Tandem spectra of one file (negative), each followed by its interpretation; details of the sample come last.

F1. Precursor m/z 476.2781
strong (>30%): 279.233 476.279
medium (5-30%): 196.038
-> Ion C23H43NO7P-, likely [M-H]- of C23H44NO7P; structure open. Class: Glycerophospholipids. Confidence 1.00.
Peaks: 196.038 = C5H11NO5P-; 279.233 = C18H31O2-; 476.279 = C23H43NO7P- precursor

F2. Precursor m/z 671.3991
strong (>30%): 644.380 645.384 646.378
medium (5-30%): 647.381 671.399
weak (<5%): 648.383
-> Unknown.

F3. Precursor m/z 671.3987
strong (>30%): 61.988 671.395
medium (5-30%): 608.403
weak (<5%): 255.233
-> No annotation.

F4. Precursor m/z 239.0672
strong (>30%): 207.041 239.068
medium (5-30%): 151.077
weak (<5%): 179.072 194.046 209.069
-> The ion is C10H11N2O5-. Class: Phenols. Confidence 1.00.
Peaks: 151.077 = C9H11O2- (loss of CN2O3); 194.046 = C9H8NO4- (loss of CH3NO); 207.041 = C9H7N2O4- (loss of CH4O); 239.068 = C10H11N2O5- precursor

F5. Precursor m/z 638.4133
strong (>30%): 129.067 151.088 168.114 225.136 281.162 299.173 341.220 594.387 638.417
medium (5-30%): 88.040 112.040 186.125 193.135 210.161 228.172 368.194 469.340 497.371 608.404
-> Ion C32H56N5O8-, likely [M-H]- of C32H57N5O8; structure open. Confidence 0.93.
Peaks: 88.040 = C3H6NO2-; 112.040 = C5H6NO2-; 129.067 = C5H9N2O2-; 151.088 = C8H11N2O-; 168.114 = C8H14N3O-; 186.125 = C8H16N3O2-; 193.135 = C11H17N2O-; 210.161 = C11H20N3O-; 225.136 = C10H17N4O2-; 228.172 = C11H22N3O2-; 281.162 = C13H21N4O3-; 299.173 = C13H23N4O4-; 368.194 = C16H26N5O5-; 469.340 = C24H45N4O5-; 497.371 = C26H49N4O5-; 594.387 = C30H52N5O7- (loss of C2H4O); 608.404 = C31H54N5O7- (loss of CH2O); 638.417 = C32H56N5O8- precursor

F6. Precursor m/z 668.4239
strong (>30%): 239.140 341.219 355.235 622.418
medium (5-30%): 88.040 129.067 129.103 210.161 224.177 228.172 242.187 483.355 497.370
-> The ion is C33H58N5O9-. Class: Peptidomimetics. Confidence 0.99.
Peaks: 88.040 = C3H6NO2-; 129.067 = C5H9N2O2-; 129.103 = C6H13N2O-; 210.161 = C11H20N3O-; 224.177 = C12H22N3O-; 228.172 = C11H22N3O2-; 239.140 = C12H19N2O3-; 242.187 = C12H24N3O2-; 622.418 = C32H56N5O7- (loss of CH2O2)

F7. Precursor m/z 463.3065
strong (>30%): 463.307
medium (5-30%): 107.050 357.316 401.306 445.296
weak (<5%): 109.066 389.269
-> The ion is C27H43O6-. Confidence 1.00.
Peaks: 107.050 = C7H7O-; 109.066 = C7H9O-; 357.316 = C25H41O-; 389.269 = C24H37O4- (loss of C3H6O2); 401.306 = C26H41O3- (loss of CH2O3); 445.296 = C27H41O5- (loss of H2O); 463.307 = C27H43O6- precursor

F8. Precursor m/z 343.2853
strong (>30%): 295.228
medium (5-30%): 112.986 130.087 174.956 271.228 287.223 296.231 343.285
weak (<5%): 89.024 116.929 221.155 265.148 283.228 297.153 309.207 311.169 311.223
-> The ion is C20H39O4-. Confidence 0.94.
Peaks: 89.024 = C3H5O3-; 271.228 = C16H31O3- (loss of C4H8O); 283.228 = C17H31O3- (loss of C3H8O); 287.223 = C16H31O4- (loss of C4H8); 295.228 = C18H31O3- (loss of C2H8O); 343.285 = C20H39O4- precursor

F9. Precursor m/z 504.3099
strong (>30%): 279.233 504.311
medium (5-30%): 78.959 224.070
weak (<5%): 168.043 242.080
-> Ion C25H47NO7P-, likely [M-H]- of C25H48NO7P; structure open. Class: Glycerophospholipids. Confidence 0.99.
Peaks: 78.959 = O3P-; 224.070 = C7H15NO5P-; 279.233 = C18H31O2-; 504.311 = C25H47NO7P- precursor
Structure candidates for C25H48NO7P [M-H]-, most likely first: CCCCCC=CCC=CCCCCCCCC(=O)OCC(O)COP(=O)(O)OCCN(C)C (in silico) 0.13; CCCCCC=CCC=CCCCCCCCC(=O)OC(CO)COP(=O)(O)OCCN(C)C 0.13; not listed 0.74

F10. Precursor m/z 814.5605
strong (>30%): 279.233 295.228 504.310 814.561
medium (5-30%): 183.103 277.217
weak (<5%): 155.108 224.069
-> The ion is C44H81NO10P-. Class: Glycerophospholipids. Confidence 0.93.
Peaks: 183.103 = C10H15O3-; 277.217 = C18H29O2-; 279.233 = C18H31O2-; 295.228 = C18H31O3-; 504.310 = C25H47NO7P-; 814.561 = C44H81NO10P- precursor

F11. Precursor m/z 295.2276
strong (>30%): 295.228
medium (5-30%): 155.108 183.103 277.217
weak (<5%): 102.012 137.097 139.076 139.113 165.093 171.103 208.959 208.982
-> The ion is C18H31O3-. Class: Fatty Acyls. Confidence 1.00.
Peaks: 139.113 = C9H15O-; 155.108 = C9H15O2-; 165.093 = C10H13O2-; 171.103 = C9H15O3-; 183.103 = C10H15O3-; 277.217 = C18H29O2- (loss of H2O); 295.228 = C18H31O3- precursor

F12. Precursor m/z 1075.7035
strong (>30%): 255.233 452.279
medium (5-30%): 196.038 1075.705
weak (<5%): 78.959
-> Unknown.

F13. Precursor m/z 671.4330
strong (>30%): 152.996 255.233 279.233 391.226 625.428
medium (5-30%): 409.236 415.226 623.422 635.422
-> Unknown.

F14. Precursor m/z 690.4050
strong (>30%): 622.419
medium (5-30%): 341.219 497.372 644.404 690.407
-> The ion is C33H57N5NaO9-. Another ion of the same compound would help confirm this. Confidence 0.95.
Peaks: 622.419 = C32H56N5O7- (loss of CHNaO2); 690.407 = C33H57N5NaO9- precursor

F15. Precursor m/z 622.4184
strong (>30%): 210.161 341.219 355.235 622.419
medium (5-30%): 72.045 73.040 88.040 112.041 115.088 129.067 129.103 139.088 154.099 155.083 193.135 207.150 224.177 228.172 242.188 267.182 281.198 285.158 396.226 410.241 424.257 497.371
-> Ion C32H56N5O7-, likely [M-H]- of C32H57N5O7; structure open. Class: Peptidomimetics. Confidence 0.99.
Peaks: 72.045 = C3H6NO-; 73.040 = C2H5N2O-; 88.040 = C3H6NO2-; 112.041 = C5H6NO2-; 115.088 = C5H11N2O-; 129.067 = C5H9N2O2-; 129.103 = C6H13N2O-; 139.088 = C7H11N2O-; 154.099 = C7H12N3O-; 155.083 = C7H11N2O2-; 193.135 = C11H17N2O-; 207.150 = C12H19N2O-; 210.161 = C11H20N3O-; 224.177 = C12H22N3O-; 228.172 = C11H22N3O2-; 242.188 = C12H24N3O2-; 281.198 = C14H25N4O2-; 285.158 = C12H21N4O4-; 341.219 = C16H29N4O4-; 355.235 = C17H31N4O4-; 396.226 = C18H30N5O5-; 410.241 = C19H32N5O5-; 424.257 = C20H34N5O5-; 497.371 = C26H49N4O5-; 622.419 = C32H56N5O7- precursor

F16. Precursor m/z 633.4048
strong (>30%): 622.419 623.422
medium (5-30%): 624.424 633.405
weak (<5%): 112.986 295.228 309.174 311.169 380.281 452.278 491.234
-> No annotation.

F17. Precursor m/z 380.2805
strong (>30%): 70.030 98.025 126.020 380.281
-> The ion is C22H38NO4-. Confidence 0.97.
Peaks: 70.030 = C3H4NO-; 98.025 = C4H4NO2-; 126.020 = C5H4NO3-; 380.281 = C22H38NO4- precursor

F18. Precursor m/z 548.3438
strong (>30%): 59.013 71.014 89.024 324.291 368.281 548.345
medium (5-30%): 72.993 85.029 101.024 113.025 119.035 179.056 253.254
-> The ion is C27H50NO10-. Class: Fatty Acyls. Confidence 0.99.
Peaks: 59.013 = C2H3O2-; 71.014 = C3H3O2-; 72.993 = C2HO3-; 85.029 = C4H5O2-; 89.024 = C3H5O3-; 101.024 = C4H5O3-; 113.025 = C5H5O3-; 119.035 = C4H7O4-; 179.056 = C6H11O6-; 253.254 = C17H33O-; 324.291 = C20H38NO2-; 368.281 = C21H38NO4-; 548.345 = C27H50NO10- precursor
